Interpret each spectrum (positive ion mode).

{"spectrumId": "F1", "parentMz": 303.1340, "precursorCharge": "1+", "ms2": {"107.086": [5, "C8H11+"], "119.086": [5, "C9H11+"], "133.101": [5, "C10H13+"], "145.102": [6, "C11H13+"], "157.102": [7, "C12H13+"], "159.117": [5, "C12H15+"], "169.102": [8, "C13H13+"], "171.117": [8, "C13H15+"], "173.096": [5, "C12H13O+"], "173.133": [5, "C13H17+"], "183.117": [7, "C14H15+"], "185.132": [6, "C14H17+"], "187.112": [6, "C13H15O+"], "197.132": [11, "C15H17+"], "199.113": [6, "C14H15O+"], "202.123": [17, "C13H16NO+"], "211.112": [5, "C15H15O+ (CH4N2O3 lost)"], "211.148": 5, "212.107": [7, "C14H14NO+ (C2H5NO3 lost)"], "213.128": [5, "C15H17O+ (CH2N2O3 lost)"], "214.123": [10, "C14H16NO+ (C2H3NO3 lost)"], "215.082": [6, "C12H11N2O2+ (C4H8O2 lost)"], "225.128": 7, "228.090": 4, "229.097": [6, "C13H13N2O2+ (C3H6O2 lost)"], "229.133": [17, "C14H17N2O+ (C2H2O3 lost)"], "229.159": 5, "239.106": 5, "239.143": 10, "243.113": [30, "C14H15N2O2+ (C2H4O2 lost)"], "243.138": 11, "257.128": [81, "C15H17N2O2+ (CH2O2 lost)"], "257.154": 18, "267.138": 6, "285.123": [100, "C16H17N2O3+ (H2O lost)"], "285.150": 13}}
-> Composition C16H19N2O4+; not identified further. (p = 1.00). Observed at 5.9 min.

{"spectrumId": "F2", "parentMz": 292.1180, "precursorCharge": "1+", "ms2": {"93.034": [11, "C6H5O+"], "95.049": 4, "97.065": [7, "C6H9O+"], "110.060": [9, "C6H8NO+"], "125.060": [8, "C7H9O2+"], "152.071": [30, "C8H10NO2+"], "153.055": [35, "C8H9O3+"], "162.091": [12, "C10H12NO+"], "176.107": 4, "204.102": [100, "C12H14NO2+ (C3H4O3 lost)"], "232.097": [19, "C13H14NO3+ (C2H4O2 lost)"], "274.146": 5, "274.180": 10, "292.120": [5, "precursor"]}}
-> Composition C15H18NO5+; not identified further. (p = 0.96). Observed at 7.3 min.

{"spectrumId": "F3", "parentMz": 415.2329, "precursorCharge": "1+", "ms2": {"79.054": [10, "C6H7+"], "81.070": [11, "C6H9+"], "83.086": [21, "C6H11+"], "91.054": 3, "93.070": [5, "C7H9+"], "97.101": [80, "C7H13+"], "107.086": [27, "C8H11+"], "109.065": 4, "109.101": 4, "125.096": [100, "C8H13O+"], "135.080": [13, "C9H11O+"], "143.106": [5, "C8H15O2+"], "153.091": [8, "C9H13O2+"], "171.102": [10, "C9H15O3+"], "171.116": [5, "C13H15+"], "189.112": [60, "C9H17O4+"], "189.230": 3, "195.941": 4, "227.128": [56, "C12H19O4+"], "227.149": 4, "245.137": 4, "333.191": [4, "C16H29O7+ (C5H6O lost)"], "397.226": 7, "415.232": [21, "precursor"]}}
-> Composition C21H35O8+; not identified further. (p = 0.94). Observed at 8.0 min.

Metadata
Source given for the study: environmental samples
MS platform: Q Exactive
Method: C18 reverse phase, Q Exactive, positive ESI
Setting: oxycline
Extract: solid phase extraction (PPL), methanol
Material: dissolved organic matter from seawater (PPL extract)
Study: Lab ETNP 2017 and 2018
